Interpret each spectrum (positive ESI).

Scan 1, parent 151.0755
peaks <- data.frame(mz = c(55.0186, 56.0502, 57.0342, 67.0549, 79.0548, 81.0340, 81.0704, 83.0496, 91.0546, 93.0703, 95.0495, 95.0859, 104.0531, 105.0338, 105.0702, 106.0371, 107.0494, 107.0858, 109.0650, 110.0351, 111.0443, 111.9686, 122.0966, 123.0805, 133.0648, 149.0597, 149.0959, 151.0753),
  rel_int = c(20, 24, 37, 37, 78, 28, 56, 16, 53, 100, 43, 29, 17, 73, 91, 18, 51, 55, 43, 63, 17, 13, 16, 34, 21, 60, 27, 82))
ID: The ion is C9H11O2+. Confidence 0.99. Retention time: 2.4 min.
Peak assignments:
- m/z 55.0186 C3H3O+ loss of C6H8O
- m/z 57.0342 C3H5O+ loss of C6H6O
- m/z 67.0549 C5H7+ loss of C4H4O2
- m/z 79.0548 C6H7+ loss of C3H4O2
- m/z 81.0340 C5H5O+ loss of C4H6O
- m/z 81.0704 C6H9+ loss of C3H2O2
- m/z 83.0496 C5H7O+ loss of C4H4O
- m/z 91.0546 C7H7+ loss of C2H4O2
- m/z 93.0703 C7H9+ loss of C2H2O2
- m/z 95.0495 C6H7O+ loss of C3H4O
- m/z 95.0859 C7H11+ loss of C2O2
- m/z 105.0338 C7H5O+ loss of C2H6O
- m/z 105.0702 C8H9+ loss of CH2O2
- m/z 107.0494 C7H7O+ loss of C2H4O
- m/z 107.0858 C8H11+ loss of CO2
- m/z 109.0650 C7H9O+ loss of C2H2O
- m/z 111.0443 C6H7O2+ loss of C3H4
- m/z 123.0805 C8H11O+ loss of CO
- m/z 133.0648 C9H9O+ loss of H2O
- m/z 151.0753 C9H11O2+ (precursor)

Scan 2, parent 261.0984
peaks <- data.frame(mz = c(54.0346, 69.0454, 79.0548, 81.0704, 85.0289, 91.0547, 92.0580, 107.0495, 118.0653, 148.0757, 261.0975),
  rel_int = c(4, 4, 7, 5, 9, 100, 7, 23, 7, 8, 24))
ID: Level 3: C12H12N4O3 | [M+H]+ | Benznidazole or isomer | O=C(Cn1ccnc1[N+](=O)[O-])NCc1ccccc1. (Allyl-type 1,3-dipolar organic compounds). Retention time: 2.4 min.
Peak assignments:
- m/z 54.0346 C3H4N+
- m/z 69.0454 C3H5N2+
- m/z 79.0548 C6H7+
- m/z 91.0547 C7H7+
- m/z 107.0495 C7H7O+
- m/z 118.0653 C8H8N+
- m/z 148.0757 C9H10NO+
- m/z 261.0975 C12H13N4O3+ (precursor)

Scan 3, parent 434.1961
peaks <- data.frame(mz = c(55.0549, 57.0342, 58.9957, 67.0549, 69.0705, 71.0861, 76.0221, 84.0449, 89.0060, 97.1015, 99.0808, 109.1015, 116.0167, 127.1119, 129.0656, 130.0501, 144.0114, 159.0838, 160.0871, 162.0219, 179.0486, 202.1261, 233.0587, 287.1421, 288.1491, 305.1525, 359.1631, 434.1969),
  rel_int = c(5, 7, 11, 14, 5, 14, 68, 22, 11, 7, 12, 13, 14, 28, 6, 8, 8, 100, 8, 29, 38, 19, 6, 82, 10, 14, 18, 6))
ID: C18H32N3O7S+; most likely C18H31N3O7S as [M+H]+. No structure assigned. Likely class: Carboxylic acids and derivatives. Confidence 0.97. Retention time: 2.3 min.
Peak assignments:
- m/z 55.0549 C4H7+
- m/z 57.0342 C3H5O+
- m/z 58.9957 C2H3S+
- m/z 67.0549 C5H7+
- m/z 69.0705 C5H9+
- m/z 71.0861 C5H11+
- m/z 76.0221 C2H6NS+
- m/z 84.0449 C4H6NO+
- m/z 89.0060 C3H5OS+
- m/z 97.1015 C7H13+
- m/z 99.0808 C6H11O+
- m/z 109.1015 C8H13+
- m/z 116.0167 C4H6NOS+
- m/z 127.1119 C8H15O+
- m/z 129.0656 C5H9N2O2+
- m/z 130.0501 C5H8NO3+
- m/z 144.0114 C5H6NO2S+
- m/z 159.0838 C8H15OS+
- m/z 162.0219 C5H8NO3S+
- m/z 179.0486 C5H11N2O3S+
- m/z 202.1261 C10H20NOS+
- m/z 287.1421 C13H23N2O3S+
- m/z 305.1525 C13H25N2O4S+
- m/z 359.1631 C16H27N2O5S+ loss of C2H5NO2
- m/z 434.1969 C18H32N3O7S+ (precursor)
Ranked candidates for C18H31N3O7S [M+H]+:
- 0.21 CCCCCC(=O)CCSCC(NC(=O)CCC(N)C(=O)O)C(=O)NCC(=O)O (in silico)
- 0.79 something else

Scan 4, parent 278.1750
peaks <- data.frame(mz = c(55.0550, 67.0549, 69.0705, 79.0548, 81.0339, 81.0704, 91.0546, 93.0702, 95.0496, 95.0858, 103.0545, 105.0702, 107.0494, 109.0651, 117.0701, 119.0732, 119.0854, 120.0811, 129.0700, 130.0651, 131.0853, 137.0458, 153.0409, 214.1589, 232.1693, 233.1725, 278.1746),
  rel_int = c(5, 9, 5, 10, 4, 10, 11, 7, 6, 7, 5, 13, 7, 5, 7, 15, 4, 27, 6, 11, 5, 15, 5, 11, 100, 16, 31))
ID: C16H24NO3+; most likely C16H23NO3 as [M+H]+. No structure assigned. Likely class: Carboxylic acids and derivatives. Confidence 0.92. Retention time: 2.4 min.
Peak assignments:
- m/z 55.0550 C4H7+
- m/z 67.0549 C5H7+
- m/z 69.0705 C5H9+
- m/z 79.0548 C6H7+
- m/z 81.0339 C5H5O+
- m/z 81.0704 C6H9+
- m/z 91.0546 C7H7+
- m/z 93.0702 C7H9+
- m/z 95.0496 C6H7O+
- m/z 95.0858 C7H11+
- m/z 103.0545 C8H7+
- m/z 105.0702 C8H9+
- m/z 107.0494 C7H7O+
- m/z 109.0651 C7H9O+
- m/z 117.0701 C9H9+
- m/z 119.0732 C8H9N+•
- m/z 119.0854 C9H11+
- m/z 120.0811 C8H10N+
- m/z 129.0700 C10H9+
- m/z 130.0651 C9H8N+
- m/z 131.0853 C10H11+
- m/z 214.1589 C15H20N+ loss of CH2O2 + H2O
- m/z 232.1693 C15H22NO+ loss of CH2O2
- m/z 278.1746 C16H24NO3+ (precursor)
Ranked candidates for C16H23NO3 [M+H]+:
- 0.18 CCCCCC(=O)CNC(Cc1ccccc1)C(=O)O (in silico)
- 0.82 something else

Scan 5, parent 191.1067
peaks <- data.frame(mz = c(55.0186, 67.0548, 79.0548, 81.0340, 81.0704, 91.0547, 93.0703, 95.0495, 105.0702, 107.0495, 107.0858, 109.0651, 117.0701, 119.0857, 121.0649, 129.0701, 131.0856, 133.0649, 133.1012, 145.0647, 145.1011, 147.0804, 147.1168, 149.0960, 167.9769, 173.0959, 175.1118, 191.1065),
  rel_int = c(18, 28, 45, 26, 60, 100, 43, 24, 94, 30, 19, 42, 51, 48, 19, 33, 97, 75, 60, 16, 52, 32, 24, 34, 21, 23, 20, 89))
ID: The ion is C12H15O2+. May be an in-source fragment. Confidence 0.92. Retention time: 2.5 min.
Peak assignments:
- m/z 55.0186 C3H3O+
- m/z 67.0548 C5H7+
- m/z 79.0548 C6H7+
- m/z 81.0340 C5H5O+
- m/z 81.0704 C6H9+
- m/z 91.0547 C7H7+
- m/z 93.0703 C7H9+ loss of C5H6O2
- m/z 95.0495 C6H7O+ loss of C6H8O
- m/z 105.0702 C8H9+ loss of C4H6O2
- m/z 107.0495 C7H7O+ loss of C5H8O
- m/z 107.0858 C8H11+ loss of C4H4O2
- m/z 109.0651 C7H9O+ loss of C5H6O
- m/z 117.0701 C9H9+ loss of C3H6O2
- m/z 119.0857 C9H11+ loss of C3H4O2
- m/z 121.0649 C8H9O+ loss of C4H6O
- m/z 129.0701 C10H9+ loss of C2H6O2
- m/z 131.0856 C10H11+ loss of C2H4O2
- m/z 133.0649 C9H9O+ loss of C3H6O
- m/z 133.1012 C10H13+ loss of C2H2O2
- m/z 145.0647 C10H9O+ loss of C2H6O
- m/z 145.1011 C11H13+ loss of CH2O2
- m/z 147.0804 C10H11O+ loss of C2H4O
- m/z 147.1168 C11H15+ loss of CO2
- m/z 149.0960 C10H13O+ loss of C2H2O
- m/z 173.0959 C12H13O+ loss of H2O
- m/z 191.1065 C12H15O2+ (precursor)

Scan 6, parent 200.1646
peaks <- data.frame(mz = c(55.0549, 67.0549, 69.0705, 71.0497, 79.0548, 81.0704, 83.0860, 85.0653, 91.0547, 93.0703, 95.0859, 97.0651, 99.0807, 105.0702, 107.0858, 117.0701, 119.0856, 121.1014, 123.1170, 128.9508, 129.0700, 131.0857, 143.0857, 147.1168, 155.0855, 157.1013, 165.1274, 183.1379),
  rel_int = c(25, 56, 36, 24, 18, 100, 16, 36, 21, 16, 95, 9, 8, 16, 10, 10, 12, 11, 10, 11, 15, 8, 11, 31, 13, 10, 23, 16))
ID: The ion is C11H22NO2+. Confidence 0.96. Retention time: 2.5 min.
Peak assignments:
- m/z 55.0549 C4H7+
- m/z 67.0549 C5H7+
- m/z 69.0705 C5H9+
- m/z 71.0497 C4H7O+
- m/z 79.0548 C6H7+
- m/z 81.0704 C6H9+
- m/z 83.0860 C6H11+
- m/z 85.0653 C5H9O+
- m/z 91.0547 C7H7+
- m/z 93.0703 C7H9+
- m/z 95.0859 C7H11+
- m/z 97.0651 C6H9O+
- m/z 99.0807 C6H11O+
- m/z 105.0702 C8H9+ loss of C3H13NO2
- m/z 107.0858 C8H11+ loss of C3H11NO2
- m/z 119.0856 C9H11+ loss of C2H11NO2
- m/z 121.1014 C9H13+ loss of C2H9NO2
- m/z 123.1170 C9H15+ loss of C2H7NO2
- m/z 147.1168 C11H15+ loss of 2 H2O + NH3
- m/z 165.1274 C11H17O+ loss of H2O + NH3
- m/z 183.1379 C11H19O2+ loss of NH3

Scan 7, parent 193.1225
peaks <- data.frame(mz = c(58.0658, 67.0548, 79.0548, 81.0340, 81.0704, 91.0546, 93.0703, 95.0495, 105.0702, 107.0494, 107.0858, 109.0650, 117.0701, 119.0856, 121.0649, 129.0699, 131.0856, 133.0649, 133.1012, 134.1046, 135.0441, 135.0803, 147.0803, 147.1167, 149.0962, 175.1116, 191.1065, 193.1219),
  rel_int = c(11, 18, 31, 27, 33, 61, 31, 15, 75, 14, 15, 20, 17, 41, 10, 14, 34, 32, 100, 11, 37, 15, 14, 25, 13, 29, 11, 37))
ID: The ion is C12H17O2+. Confidence 1.00. Retention time: 2.5 min.
Peak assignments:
- m/z 67.0548 C5H7+
- m/z 79.0548 C6H7+
- m/z 81.0340 C5H5O+
- m/z 81.0704 C6H9+
- m/z 91.0546 C7H7+
- m/z 93.0703 C7H9+
- m/z 95.0495 C6H7O+ loss of C6H10O
- m/z 105.0702 C8H9+ loss of C4H8O2
- m/z 107.0494 C7H7O+ loss of C5H10O
- m/z 107.0858 C8H11+ loss of C4H6O2
- m/z 109.0650 C7H9O+ loss of C5H8O
- m/z 117.0701 C9H9+ loss of C3H8O2
- m/z 119.0856 C9H11+ loss of C3H6O2
- m/z 121.0649 C8H9O+ loss of C4H8O
- m/z 129.0699 C10H9+ loss of C2H8O2
- m/z 131.0856 C10H11+ loss of C2H6O2
- m/z 133.0649 C9H9O+ loss of C3H8O
- m/z 133.1012 C10H13+ loss of C2H4O2
- m/z 135.0441 C8H7O2+ loss of C4H10
- m/z 135.0803 C9H11O+ loss of C3H6O
- m/z 147.0803 C10H11O+ loss of C2H6O
- m/z 147.1167 C11H15+ loss of CH2O2
- m/z 149.0962 C10H13O+ loss of C2H4O
- m/z 175.1116 C12H15O+ loss of H2O
- m/z 193.1219 C12H17O2+ (precursor)

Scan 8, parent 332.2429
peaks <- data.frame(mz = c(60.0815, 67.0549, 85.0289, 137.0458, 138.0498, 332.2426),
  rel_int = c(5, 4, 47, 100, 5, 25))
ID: Fragments are those of a acylcarnitine. Mass fits CAR 10:0;O, C17H33NO5, as [M+H]+. Retention time: 2.4 min.
Peak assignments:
- m/z 60.0815 C3H10N+
- m/z 67.0549 C5H7+
- m/z 85.0289 C4H5O2+
- m/z 137.0458 C4H9O5+
- m/z 332.2426 C17H34NO5+ (precursor)

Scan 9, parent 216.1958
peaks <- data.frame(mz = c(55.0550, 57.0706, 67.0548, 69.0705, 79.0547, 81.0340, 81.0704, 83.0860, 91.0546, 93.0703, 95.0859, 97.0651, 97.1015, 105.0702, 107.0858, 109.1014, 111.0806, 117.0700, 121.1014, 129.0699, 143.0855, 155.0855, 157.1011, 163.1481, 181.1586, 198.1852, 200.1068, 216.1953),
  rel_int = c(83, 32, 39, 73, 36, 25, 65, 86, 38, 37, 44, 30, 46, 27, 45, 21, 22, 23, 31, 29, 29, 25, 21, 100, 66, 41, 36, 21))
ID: The ion is C12H26NO2+. Confidence 1.00. Retention time: 2.5 min.
Peak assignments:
- m/z 55.0550 C4H7+
- m/z 57.0706 C4H9+
- m/z 67.0548 C5H7+
- m/z 69.0705 C5H9+
- m/z 79.0547 C6H7+
- m/z 81.0340 C5H5O+
- m/z 81.0704 C6H9+
- m/z 83.0860 C6H11+
- m/z 91.0546 C7H7+
- m/z 93.0703 C7H9+
- m/z 95.0859 C7H11+
- m/z 97.0651 C6H9O+
- m/z 97.1015 C7H13+
- m/z 105.0702 C8H9+
- m/z 107.0858 C8H11+
- m/z 109.1014 C8H13+
- m/z 111.0806 C7H11O+
- m/z 121.1014 C9H13+ loss of C3H13NO2
- m/z 163.1481 C12H19+ loss of 2 H2O + NH3
- m/z 181.1586 C12H21O+ loss of H2O + NH3
- m/z 198.1852 C12H24NO+ loss of H2O
- m/z 216.1953 C12H26NO2+ (precursor)

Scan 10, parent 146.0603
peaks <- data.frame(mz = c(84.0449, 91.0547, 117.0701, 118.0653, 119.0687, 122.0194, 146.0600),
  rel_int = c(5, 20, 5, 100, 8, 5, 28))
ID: The ion is C9H8NO+. Confidence 1.00. Retention time: 2.3 min.
Peak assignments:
- m/z 91.0547 C7H7+ loss of C2HNO
- m/z 118.0653 C8H8N+ loss of CO
- m/z 146.0600 C9H8NO+ (precursor)

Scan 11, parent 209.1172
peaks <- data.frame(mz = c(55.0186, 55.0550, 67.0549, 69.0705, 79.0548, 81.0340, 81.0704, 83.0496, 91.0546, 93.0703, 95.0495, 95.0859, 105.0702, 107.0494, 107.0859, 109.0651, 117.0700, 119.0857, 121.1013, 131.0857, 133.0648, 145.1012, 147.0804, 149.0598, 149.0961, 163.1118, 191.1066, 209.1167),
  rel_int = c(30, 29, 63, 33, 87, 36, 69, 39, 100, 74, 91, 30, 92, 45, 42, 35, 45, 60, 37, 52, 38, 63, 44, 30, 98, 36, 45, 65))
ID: The ion is C12H17O3+. May be an in-source fragment. Confidence 0.99. Retention time: 2.5 min.
Peak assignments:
- m/z 55.0186 C3H3O+
- m/z 55.0550 C4H7+
- m/z 67.0549 C5H7+
- m/z 69.0705 C5H9+
- m/z 79.0548 C6H7+
- m/z 81.0340 C5H5O+
- m/z 81.0704 C6H9+
- m/z 83.0496 C5H7O+
- m/z 91.0546 C7H7+
- m/z 93.0703 C7H9+
- m/z 95.0495 C6H7O+
- m/z 95.0859 C7H11+
- m/z 105.0702 C8H9+
- m/z 107.0494 C7H7O+
- m/z 107.0859 C8H11+
- m/z 109.0651 C7H9O+
- m/z 117.0700 C9H9+ loss of C3H8O3
- m/z 119.0857 C9H11+ loss of C3H6O3
- m/z 121.1013 C9H13+ loss of C3H4O3
- m/z 131.0857 C10H11+ loss of C2H6O3
- m/z 133.0648 C9H9O+ loss of C3H8O2
- m/z 145.1012 C11H13+ loss of CH2O2 + H2O
- m/z 147.0804 C10H11O+ loss of C2H6O2
- m/z 149.0598 C9H9O2+ loss of C3H8O
- m/z 149.0961 C10H13O+ loss of C2H4O2
- m/z 163.1118 C11H15O+ loss of CH2O2
- m/z 191.1066 C12H15O2+ loss of H2O
- m/z 209.1167 C12H17O3+ (precursor)

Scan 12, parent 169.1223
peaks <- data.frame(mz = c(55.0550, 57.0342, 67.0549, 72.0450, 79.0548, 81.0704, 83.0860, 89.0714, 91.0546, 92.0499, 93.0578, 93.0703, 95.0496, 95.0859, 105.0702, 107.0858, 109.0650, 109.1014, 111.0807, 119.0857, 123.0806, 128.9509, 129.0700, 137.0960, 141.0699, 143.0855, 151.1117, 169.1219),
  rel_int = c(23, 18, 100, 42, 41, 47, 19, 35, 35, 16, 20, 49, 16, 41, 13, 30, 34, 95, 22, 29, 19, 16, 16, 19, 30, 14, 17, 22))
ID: The ion is C10H17O2+. Confidence 1.00. Retention time: 2.5 min.
Peak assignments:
- m/z 55.0550 C4H7+
- m/z 57.0342 C3H5O+
- m/z 67.0549 C5H7+
- m/z 79.0548 C6H7+ loss of C4H10O2
- m/z 81.0704 C6H9+ loss of C4H8O2
- m/z 83.0860 C6H11+ loss of C4H6O2
- m/z 91.0546 C7H7+ loss of C3H10O2
- m/z 93.0703 C7H9+ loss of C3H8O2
- m/z 95.0496 C6H7O+ loss of C4H10O
- m/z 95.0859 C7H11+ loss of C3H6O2
- m/z 105.0702 C8H9+ loss of C2H8O2
- m/z 107.0858 C8H11+ loss of C2H6O2
- m/z 109.0650 C7H9O+ loss of C3H8O
- m/z 109.1014 C8H13+ loss of C2H4O2
- m/z 111.0807 C7H11O+ loss of C3H6O
- m/z 119.0857 C9H11+ loss of CH6O2
- m/z 123.0806 C8H11O+ loss of C2H6O
- m/z 137.0960 C9H13O+ loss of CH4O
- m/z 151.1117 C10H15O+ loss of H2O
- m/z 169.1219 C10H17O2+ (precursor)

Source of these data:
Source: Mus musculus
Acquired on: Q Exactive
Preparation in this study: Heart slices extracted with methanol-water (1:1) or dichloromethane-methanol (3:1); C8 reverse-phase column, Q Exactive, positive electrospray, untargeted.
Extract: methanol-water (1:1)
Material: heart slices
Method: C8 column, positive mode, Q Exactive
Latitude and longitude as deposited: 35.19 N, 97.44 W
Dataset: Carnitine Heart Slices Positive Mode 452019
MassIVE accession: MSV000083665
